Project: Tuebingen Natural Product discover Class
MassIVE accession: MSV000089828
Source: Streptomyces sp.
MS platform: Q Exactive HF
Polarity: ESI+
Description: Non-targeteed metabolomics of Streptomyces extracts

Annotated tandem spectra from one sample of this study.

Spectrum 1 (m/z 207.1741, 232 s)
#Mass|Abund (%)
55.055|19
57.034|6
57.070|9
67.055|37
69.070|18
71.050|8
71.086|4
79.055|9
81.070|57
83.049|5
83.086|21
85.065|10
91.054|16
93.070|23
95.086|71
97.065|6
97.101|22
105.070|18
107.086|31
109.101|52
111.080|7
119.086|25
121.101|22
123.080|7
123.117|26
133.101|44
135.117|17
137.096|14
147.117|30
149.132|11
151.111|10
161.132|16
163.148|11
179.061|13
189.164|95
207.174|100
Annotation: Composition C14H23O+; not identified further. (p = 1.00).
Peak formulas, by exact mass: m/z 55.055 C4H7+ | m/z 57.034 C3H5O+ | m/z 57.070 C4H9+ | m/z 67.055 C5H7+ | m/z 69.070 C5H9+ | m/z 71.050 C4H7O+ | m/z 71.086 C5H11+ | m/z 79.055 C6H7+ | m/z 81.070 C6H9+ | m/z 83.049 C5H7O+ | m/z 83.086 C6H11+ | m/z 85.065 C5H9O+ | m/z 91.054 C7H7+ | m/z 93.070 C7H9+ | m/z 95.086 C7H11+ | m/z 97.065 C6H9O+ | m/z 97.101 C7H13+ | m/z 105.070 C8H9+ | m/z 107.086 C8H11+ | m/z 109.101 C8H13+ (C6H10O lost) | m/z 111.080 C7H11O+ (C7H12 lost) | m/z 119.086 C9H11+ (C5H12O lost) | m/z 121.101 C9H13+ (C5H10O lost) | m/z 123.080 C8H11O+ (C6H12 lost) | m/z 123.117 C9H15+ (C5H8O lost) | m/z 133.101 C10H13+ (C4H10O lost) | m/z 135.117 C10H15+ (C4H8O lost) | m/z 137.096 C9H13O+ (C5H10 lost) | m/z 147.117 C11H15+ (C3H8O lost) | m/z 149.132 C11H17+ (C3H6O lost) | m/z 151.111 C10H15O+ (C4H8 lost) | m/z 161.132 C12H17+ (C2H6O lost) | m/z 163.148 C12H19+ (C2H4O lost) | m/z 189.164 C14H21+ (H2O lost) | m/z 207.174 C14H23O+ precursor

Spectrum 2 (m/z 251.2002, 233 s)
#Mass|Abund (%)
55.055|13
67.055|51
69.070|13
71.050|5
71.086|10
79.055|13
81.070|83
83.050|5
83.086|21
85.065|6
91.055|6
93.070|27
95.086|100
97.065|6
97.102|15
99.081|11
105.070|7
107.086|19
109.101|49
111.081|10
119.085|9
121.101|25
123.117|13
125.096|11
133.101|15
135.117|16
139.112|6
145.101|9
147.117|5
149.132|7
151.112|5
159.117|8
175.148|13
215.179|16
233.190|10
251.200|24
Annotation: Composition C16H27O2+; not identified further. Likely class: Fatty Acyls. (p = 1.00).
Peak formulas, by exact mass: m/z 55.055 C4H7+ | m/z 67.055 C5H7+ | m/z 69.070 C5H9+ | m/z 71.050 C4H7O+ | m/z 71.086 C5H11+ | m/z 79.055 C6H7+ | m/z 81.070 C6H9+ | m/z 83.050 C5H7O+ | m/z 83.086 C6H11+ | m/z 85.065 C5H9O+ | m/z 91.055 C7H7+ | m/z 93.070 C7H9+ | m/z 95.086 C7H11+ | m/z 97.065 C6H9O+ | m/z 97.102 C7H13+ | m/z 99.081 C6H11O+ | m/z 105.070 C8H9+ | m/z 107.086 C8H11+ | m/z 109.101 C8H13+ | m/z 111.081 C7H11O+ | m/z 119.085 C9H11+ | m/z 121.101 C9H13+ | m/z 123.117 C9H15+ | m/z 125.096 C8H13O+ | m/z 133.101 C10H13+ | m/z 135.117 C10H15+ | m/z 139.112 C9H15O+ | m/z 147.117 C11H15+ | m/z 149.132 C11H17+ | m/z 151.112 C10H15O+ | m/z 175.148 C13H19+ (C3H8O2 lost) | m/z 215.179 C16H23+ (2 H2O lost) | m/z 233.190 C16H25O+ (H2O lost) | m/z 251.200 C16H27O2+ precursor

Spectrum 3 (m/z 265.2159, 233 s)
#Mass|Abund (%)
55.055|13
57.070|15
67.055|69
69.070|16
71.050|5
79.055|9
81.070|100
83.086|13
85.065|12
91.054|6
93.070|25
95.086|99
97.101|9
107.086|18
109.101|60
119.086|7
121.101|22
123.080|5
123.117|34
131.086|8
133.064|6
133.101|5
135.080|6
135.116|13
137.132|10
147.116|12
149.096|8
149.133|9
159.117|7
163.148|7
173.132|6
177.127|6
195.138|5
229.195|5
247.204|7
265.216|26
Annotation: Composition C17H29O2+; not identified further. (p = 1.00).
Peak formulas, by exact mass: m/z 55.055 C4H7+ | m/z 57.070 C4H9+ | m/z 67.055 C5H7+ | m/z 69.070 C5H9+ | m/z 71.050 C4H7O+ | m/z 79.055 C6H7+ | m/z 81.070 C6H9+ | m/z 83.086 C6H11+ | m/z 85.065 C5H9O+ | m/z 91.054 C7H7+ | m/z 93.070 C7H9+ | m/z 95.086 C7H11+ | m/z 97.101 C7H13+ | m/z 107.086 C8H11+ | m/z 109.101 C8H13+ | m/z 119.086 C9H11+ | m/z 121.101 C9H13+ | m/z 123.080 C8H11O+ | m/z 123.117 C9H15+ | m/z 131.086 C10H11+ | m/z 133.064 C9H9O+ | m/z 133.101 C10H13+ | m/z 135.080 C9H11O+ | m/z 135.116 C10H15+ | m/z 137.132 C10H17+ | m/z 147.116 C11H15+ | m/z 149.096 C10H13O+ | m/z 149.133 C11H17+ | m/z 163.148 C12H19+ | m/z 177.127 C12H17O+ (C5H12O lost) | m/z 195.138 C12H19O2+ (C5H10 lost) | m/z 229.195 C17H25+ (2 H2O lost) | m/z 265.216 C17H29O2+ precursor

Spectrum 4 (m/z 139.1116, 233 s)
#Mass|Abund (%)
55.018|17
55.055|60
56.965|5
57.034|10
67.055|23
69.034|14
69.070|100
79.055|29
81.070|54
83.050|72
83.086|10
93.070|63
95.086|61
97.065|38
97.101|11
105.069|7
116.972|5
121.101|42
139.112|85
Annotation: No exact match. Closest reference: Perillaldehyde, C=C(C)C1CC=C(C=O)CC1 ([M+H]+ 151.1117), shifted by -12.0000 (-C). 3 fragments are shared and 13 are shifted. So [M+H]+ of C9H14O. The formula is firmer than the structure.
Peak formulas, by exact mass: m/z 55.018 C3H3O+ (C6H12 lost) | m/z 55.055 C4H7+ (C5H8O lost) | m/z 57.034 C3H5O+ (C6H10 lost) | m/z 67.055 C5H7+ (C4H8O lost) | m/z 69.034 C4H5O+ (C5H10 lost) | m/z 69.070 C5H9+ (C4H6O lost) | m/z 79.055 C6H7+ (C3H8O lost) | m/z 81.070 C6H9+ (C3H6O lost) | m/z 83.050 C5H7O+ (C4H8 lost) | m/z 83.086 C6H11+ (C3H4O lost) | m/z 93.070 C7H9+ (C2H6O lost) | m/z 95.086 C7H11+ (C2H4O lost) | m/z 97.065 C6H9O+ (C3H6 lost) | m/z 97.101 C7H13+ (C2H2O lost) | m/z 105.069 C8H9+ (CH6O lost) | m/z 121.101 C9H13+ (H2O lost) | m/z 139.112 C9H15O+ precursor

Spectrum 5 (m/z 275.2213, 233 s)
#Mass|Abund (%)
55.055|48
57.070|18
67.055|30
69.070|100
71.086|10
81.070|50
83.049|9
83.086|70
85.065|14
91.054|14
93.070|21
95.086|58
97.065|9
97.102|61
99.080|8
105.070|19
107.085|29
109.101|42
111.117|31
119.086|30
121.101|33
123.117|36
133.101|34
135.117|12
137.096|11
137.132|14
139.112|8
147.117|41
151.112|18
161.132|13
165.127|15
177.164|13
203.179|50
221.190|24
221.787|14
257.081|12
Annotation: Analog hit: MG 16:1 | [M+H]+ | delta -54.0470 | -C4H6. (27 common, 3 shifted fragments) Likely C15H30O4, observed as [M+H]+. The formula is firmer than the structure.
Peak formulas, by exact mass: m/z 55.055 C4H7+ | m/z 57.070 C4H9+ | m/z 67.055 C5H7+ | m/z 69.070 C5H9+ | m/z 71.086 C5H11+ | m/z 81.070 C6H9+ | m/z 83.049 C5H7O+ | m/z 83.086 C6H11+ | m/z 85.065 C5H9O+ | m/z 91.054 C7H7+ | m/z 93.070 C7H9+ | m/z 95.086 C7H11+ | m/z 97.065 C6H9O+ | m/z 97.102 C7H13+ | m/z 105.070 C8H9+ | m/z 107.085 C8H11+ | m/z 109.101 C8H13+ | m/z 111.117 C8H15+ | m/z 119.086 C9H11+ | m/z 121.101 C9H13+ | m/z 123.117 C9H15+ | m/z 135.117 C10H15+ | m/z 137.132 C10H17+ | m/z 139.112 C9H15O+ | m/z 147.117 C11H15+ | m/z 161.132 C12H17+ | m/z 177.164 C13H21+ (C2H10O4 lost)

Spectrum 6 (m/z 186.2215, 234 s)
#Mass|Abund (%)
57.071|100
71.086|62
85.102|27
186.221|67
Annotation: Composition C12H28N+; not identified further. Likely class: Organonitrogen compounds. (p = 1.00).
Peak formulas, by exact mass: m/z 57.071 C4H9+ | m/z 71.086 C5H11+ | m/z 85.102 C6H13+ | m/z 186.221 C12H28N+ precursor

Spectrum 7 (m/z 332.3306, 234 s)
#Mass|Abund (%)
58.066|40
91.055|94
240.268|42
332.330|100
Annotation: [M]+ of C23H42N: Benzyl-dimethyl-tetradecylammonium, CCCCCCCCCCCCCC[N+](C)(C)Cc1ccccc1, or an isomer much like it. Likely class: Benzene and substituted derivatives. (p = 0.97).
Peak formulas, by exact mass: m/z 58.066 C3H8N+ | m/z 91.055 C7H7+ | m/z 240.268 C16H34N+ (C7H8 lost) | m/z 332.330 C23H42N+ precursor
Possible structures for C23H42N [M]+ (probability): 0.97 Benzyl-dimethyl-tetradecylammonium, CCCCCCCCCCCCCC[N+](C)(C)Cc1ccccc1 | 0.03 something else

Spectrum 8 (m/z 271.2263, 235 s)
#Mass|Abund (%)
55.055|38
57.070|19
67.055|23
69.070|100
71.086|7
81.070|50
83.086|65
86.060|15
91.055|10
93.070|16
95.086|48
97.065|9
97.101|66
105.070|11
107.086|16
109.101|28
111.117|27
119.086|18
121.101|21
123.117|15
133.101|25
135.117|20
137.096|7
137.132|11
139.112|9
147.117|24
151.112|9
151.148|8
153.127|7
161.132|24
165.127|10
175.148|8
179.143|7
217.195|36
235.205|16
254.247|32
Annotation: Composition C16H31O3+; not identified further. (p = 0.99).
Peak formulas, by exact mass: m/z 55.055 C4H7+ | m/z 57.070 C4H9+ | m/z 67.055 C5H7+ | m/z 69.070 C5H9+ | m/z 71.086 C5H11+ | m/z 81.070 C6H9+ | m/z 83.086 C6H11+ | m/z 91.055 C7H7+ | m/z 93.070 C7H9+ | m/z 95.086 C7H11+ | m/z 97.065 C6H9O+ | m/z 97.101 C7H13+ | m/z 105.070 C8H9+ | m/z 107.086 C8H11+ | m/z 109.101 C8H13+ | m/z 111.117 C8H15+ | m/z 119.086 C9H11+ | m/z 121.101 C9H13+ | m/z 123.117 C9H15+ | m/z 133.101 C10H13+ | m/z 135.117 C10H15+ | m/z 137.096 C9H13O+ | m/z 137.132 C10H17+ | m/z 139.112 C9H15O+ | m/z 147.117 C11H15+ | m/z 151.148 C11H19+ | m/z 153.127 C10H17O+ | m/z 175.148 C13H19+ (C3H12O3 lost) | m/z 217.195 C16H25+ (3 H2O lost) | m/z 235.205 C16H27O+ (2 H2O lost)

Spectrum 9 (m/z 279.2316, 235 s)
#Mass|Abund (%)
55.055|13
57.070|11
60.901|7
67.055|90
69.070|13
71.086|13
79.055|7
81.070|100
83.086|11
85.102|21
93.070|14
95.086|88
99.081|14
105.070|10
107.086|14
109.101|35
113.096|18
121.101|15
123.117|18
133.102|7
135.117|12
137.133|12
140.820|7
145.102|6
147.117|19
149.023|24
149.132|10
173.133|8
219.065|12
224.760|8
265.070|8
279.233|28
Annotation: Composition C18H31O2+; not identified further. Likely class: Fatty Acyls. (p = 1.00).
Peak formulas, by exact mass: m/z 55.055 C4H7+ | m/z 57.070 C4H9+ | m/z 67.055 C5H7+ | m/z 69.070 C5H9+ | m/z 71.086 C5H11+ | m/z 79.055 C6H7+ | m/z 81.070 C6H9+ | m/z 83.086 C6H11+ | m/z 85.102 C6H13+ | m/z 93.070 C7H9+ | m/z 95.086 C7H11+ | m/z 99.081 C6H11O+ | m/z 105.070 C8H9+ | m/z 107.086 C8H11+ | m/z 109.101 C8H13+ | m/z 113.096 C7H13O+ | m/z 121.101 C9H13+ | m/z 123.117 C9H15+ | m/z 133.102 C10H13+ | m/z 135.117 C10H15+ | m/z 137.133 C10H17+ | m/z 145.102 C11H13+ | m/z 147.117 C11H15+ | m/z 149.132 C11H17+ | m/z 279.233 C18H31O2+ precursor

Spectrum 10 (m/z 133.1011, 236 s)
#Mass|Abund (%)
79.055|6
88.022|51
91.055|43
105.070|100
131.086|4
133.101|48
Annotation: Composition C10H13+; not identified further. Likely class: Benzene and substituted derivatives. (p = 1.00).
Peak formulas, by exact mass: m/z 79.055 C6H7+ (C4H6 lost) | m/z 91.055 C7H7+ (C3H6 lost) | m/z 105.070 C8H9+ (C2H4 lost) | m/z 133.101 C10H13+ precursor

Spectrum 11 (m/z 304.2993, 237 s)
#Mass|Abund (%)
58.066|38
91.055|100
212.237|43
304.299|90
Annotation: [M]+ of C21H38N: Benzododecinium, CCCCCCCCCCCC[N+](C)(C)Cc1ccccc1, or an isomer much like it. Likely class: Benzene and substituted derivatives. (p = 0.97).
Peak formulas, by exact mass: m/z 58.066 C3H8N+ | m/z 91.055 C7H7+ | m/z 212.237 C14H30N+ (C7H8 lost) | m/z 304.299 C21H38N+ precursor
Possible structures for C21H38N [M]+ (probability): 0.97 Benzododecinium, CCCCCCCCCCCC[N+](C)(C)Cc1ccccc1 | 0.03 something else

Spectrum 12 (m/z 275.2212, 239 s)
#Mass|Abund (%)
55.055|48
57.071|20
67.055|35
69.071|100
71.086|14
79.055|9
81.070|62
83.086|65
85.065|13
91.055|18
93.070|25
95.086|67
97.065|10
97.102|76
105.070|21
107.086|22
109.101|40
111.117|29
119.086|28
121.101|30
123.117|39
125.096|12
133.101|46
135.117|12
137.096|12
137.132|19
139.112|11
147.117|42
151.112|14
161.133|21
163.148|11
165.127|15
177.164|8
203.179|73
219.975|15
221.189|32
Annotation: Ion C15H31O4+, likely [M+H]+ of C15H30O4; structure open. (p = 0.99).
Peak formulas, by exact mass: m/z 55.055 C4H7+ | m/z 57.071 C4H9+ | m/z 67.055 C5H7+ | m/z 69.071 C5H9+ | m/z 71.086 C5H11+ | m/z 79.055 C6H7+ | m/z 81.070 C6H9+ | m/z 83.086 C6H11+ | m/z 85.065 C5H9O+ | m/z 91.055 C7H7+ | m/z 93.070 C7H9+ | m/z 95.086 C7H11+ | m/z 97.065 C6H9O+ | m/z 97.102 C7H13+ | m/z 105.070 C8H9+ | m/z 107.086 C8H11+ | m/z 109.101 C8H13+ | m/z 111.117 C8H15+ | m/z 119.086 C9H11+ | m/z 121.101 C9H13+ | m/z 123.117 C9H15+ | m/z 125.096 C8H13O+ | m/z 133.101 C10H13+ | m/z 135.117 C10H15+ | m/z 137.096 C9H13O+ | m/z 137.132 C10H17+ | m/z 139.112 C9H15O+ | m/z 147.117 C11H15+ | m/z 151.112 C10H15O+ | m/z 161.133 C12H17+ | m/z 163.148 C12H19+ | m/z 177.164 C13H21+ (C2H10O4 lost) | m/z 203.179 C15H23+ (H8O4 lost)

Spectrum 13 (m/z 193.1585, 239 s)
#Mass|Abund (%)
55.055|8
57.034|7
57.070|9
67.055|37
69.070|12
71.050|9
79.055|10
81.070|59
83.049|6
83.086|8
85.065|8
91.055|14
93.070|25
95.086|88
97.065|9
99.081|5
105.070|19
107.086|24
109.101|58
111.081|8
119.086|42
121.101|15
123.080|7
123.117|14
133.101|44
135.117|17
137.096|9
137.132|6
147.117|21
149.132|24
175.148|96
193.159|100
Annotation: Composition C13H21O+; not identified further. (p = 1.00).
Peak formulas, by exact mass: m/z 55.055 C4H7+ | m/z 57.034 C3H5O+ | m/z 57.070 C4H9+ | m/z 67.055 C5H7+ | m/z 69.070 C5H9+ | m/z 71.050 C4H7O+ | m/z 79.055 C6H7+ | m/z 81.070 C6H9+ | m/z 83.049 C5H7O+ | m/z 83.086 C6H11+ | m/z 85.065 C5H9O+ | m/z 91.055 C7H7+ | m/z 93.070 C7H9+ | m/z 95.086 C7H11+ (C6H10O lost) | m/z 97.065 C6H9O+ (C7H12 lost) | m/z 99.081 C6H11O+ (C7H10 lost) | m/z 105.070 C8H9+ (C5H12O lost) | m/z 107.086 C8H11+ (C5H10O lost) | m/z 109.101 C8H13+ (C5H8O lost) | m/z 111.081 C7H11O+ (C6H10 lost) | m/z 119.086 C9H11+ (C4H10O lost) | m/z 121.101 C9H13+ (C4H8O lost) | m/z 123.080 C8H11O+ (C5H10 lost) | m/z 123.117 C9H15+ (C4H6O lost) | m/z 133.101 C10H13+ (C3H8O lost) | m/z 135.117 C10H15+ (C3H6O lost) | m/z 137.096 C9H13O+ (C4H8 lost) | m/z 137.132 C10H17+ (C3H4O lost) | m/z 147.117 C11H15+ (C2H6O lost) | m/z 149.132 C11H17+ (C2H4O lost) | m/z 175.148 C13H19+ (H2O lost) | m/z 193.159 C13H21O+ precursor

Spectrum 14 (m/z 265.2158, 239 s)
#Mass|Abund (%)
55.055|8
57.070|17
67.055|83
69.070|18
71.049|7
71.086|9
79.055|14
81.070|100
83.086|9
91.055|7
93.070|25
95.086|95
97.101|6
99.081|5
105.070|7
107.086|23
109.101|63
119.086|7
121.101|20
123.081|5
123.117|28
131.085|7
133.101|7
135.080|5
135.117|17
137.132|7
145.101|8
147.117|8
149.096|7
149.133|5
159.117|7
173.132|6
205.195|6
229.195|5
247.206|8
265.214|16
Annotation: Composition C17H29O2+; not identified further. (p = 1.00).
Peak formulas, by exact mass: m/z 55.055 C4H7+ | m/z 57.070 C4H9+ | m/z 67.055 C5H7+ | m/z 69.070 C5H9+ | m/z 71.049 C4H7O+ | m/z 71.086 C5H11+ | m/z 79.055 C6H7+ | m/z 81.070 C6H9+ | m/z 83.086 C6H11+ | m/z 91.055 C7H7+ | m/z 93.070 C7H9+ | m/z 95.086 C7H11+ | m/z 97.101 C7H13+ | m/z 99.081 C6H11O+ | m/z 105.070 C8H9+ | m/z 107.086 C8H11+ | m/z 109.101 C8H13+ | m/z 119.086 C9H11+ | m/z 121.101 C9H13+ | m/z 123.081 C8H11O+ | m/z 123.117 C9H15+ | m/z 131.085 C10H11+ | m/z 133.101 C10H13+ | m/z 135.080 C9H11O+ | m/z 135.117 C10H15+ | m/z 137.132 C10H17+ | m/z 145.101 C11H13+ | m/z 147.117 C11H15+ | m/z 149.096 C10H13O+ | m/z 149.133 C11H17+ | m/z 205.195 C15H25+ (C2H4O2 lost) | m/z 229.195 C17H25+ (2 H2O lost) | m/z 247.206 C17H27O+ (H2O lost) | m/z 265.214 C17H29O2+ precursor

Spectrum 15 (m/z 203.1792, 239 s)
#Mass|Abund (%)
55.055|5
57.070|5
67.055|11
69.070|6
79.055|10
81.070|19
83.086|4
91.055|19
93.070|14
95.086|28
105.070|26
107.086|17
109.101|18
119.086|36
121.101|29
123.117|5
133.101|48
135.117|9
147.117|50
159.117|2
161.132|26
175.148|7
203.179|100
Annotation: Composition C15H23+; not identified further. (p = 1.00).
Peak formulas, by exact mass: m/z 55.055 C4H7+ | m/z 57.070 C4H9+ | m/z 67.055 C5H7+ | m/z 69.070 C5H9+ | m/z 79.055 C6H7+ | m/z 81.070 C6H9+ | m/z 83.086 C6H11+ | m/z 91.055 C7H7+ | m/z 93.070 C7H9+ | m/z 95.086 C7H11+ | m/z 105.070 C8H9+ (C7H14 lost) | m/z 107.086 C8H11+ (C7H12 lost) | m/z 109.101 C8H13+ (C7H10 lost) | m/z 119.086 C9H11+ (C6H12 lost) | m/z 121.101 C9H13+ (C6H10 lost) | m/z 123.117 C9H15+ (C6H8 lost) | m/z 133.101 C10H13+ (C5H10 lost) | m/z 135.117 C10H15+ (C5H8 lost) | m/z 147.117 C11H15+ (C4H8 lost) | m/z 159.117 C12H15+ (C3H8 lost) | m/z 161.132 C12H17+ (C3H6 lost) | m/z 175.148 C13H19+ (C2H4 lost) | m/z 203.179 C15H23+ precursor

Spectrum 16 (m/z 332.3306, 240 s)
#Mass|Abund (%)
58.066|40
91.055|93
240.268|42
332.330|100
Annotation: [M]+ of C23H42N: Benzyl-dimethyl-tetradecylammonium, CCCCCCCCCCCCCC[N+](C)(C)Cc1ccccc1, or an isomer much like it. Likely class: Benzene and substituted derivatives. (p = 0.97).
Peak formulas, by exact mass: m/z 58.066 C3H8N+ | m/z 91.055 C7H7+ | m/z 332.330 C23H42N+ precursor
Possible structures for C23H42N [M]+ (probability): 0.97 Benzyl-dimethyl-tetradecylammonium, CCCCCCCCCCCCCC[N+](C)(C)Cc1ccccc1 | 0.03 something else

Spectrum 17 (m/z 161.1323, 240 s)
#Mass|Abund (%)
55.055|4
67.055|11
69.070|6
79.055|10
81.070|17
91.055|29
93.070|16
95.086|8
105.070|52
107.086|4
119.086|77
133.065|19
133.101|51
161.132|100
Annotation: Composition C12H17+; not identified further. (p = 0.99).
Peak formulas, by exact mass: m/z 55.055 C4H7+ | m/z 67.055 C5H7+ (C7H10 lost) | m/z 69.070 C5H9+ (C7H8 lost) | m/z 79.055 C6H7+ (C6H10 lost) | m/z 81.070 C6H9+ (C6H8 lost) | m/z 91.055 C7H7+ (C5H10 lost) | m/z 93.070 C7H9+ (C5H8 lost) | m/z 95.086 C7H11+ (C5H6 lost) | m/z 105.070 C8H9+ (C4H8 lost) | m/z 107.086 C8H11+ (C4H6 lost) | m/z 119.086 C9H11+ (C3H6 lost) | m/z 133.101 C10H13+ (C2H4 lost) | m/z 161.132 C12H17+ precursor

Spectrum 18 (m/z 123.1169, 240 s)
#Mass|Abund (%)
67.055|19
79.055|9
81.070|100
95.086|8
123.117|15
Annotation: Composition C9H15+; not identified further. (p = 1.00).
Peak formulas, by exact mass: m/z 67.055 C5H7+ (C4H8 lost) | m/z 79.055 C6H7+ (C3H8 lost) | m/z 81.070 C6H9+ (C3H6 lost) | m/z 95.086 C7H11+ (C2H4 lost) | m/z 123.117 C9H15+ precursor
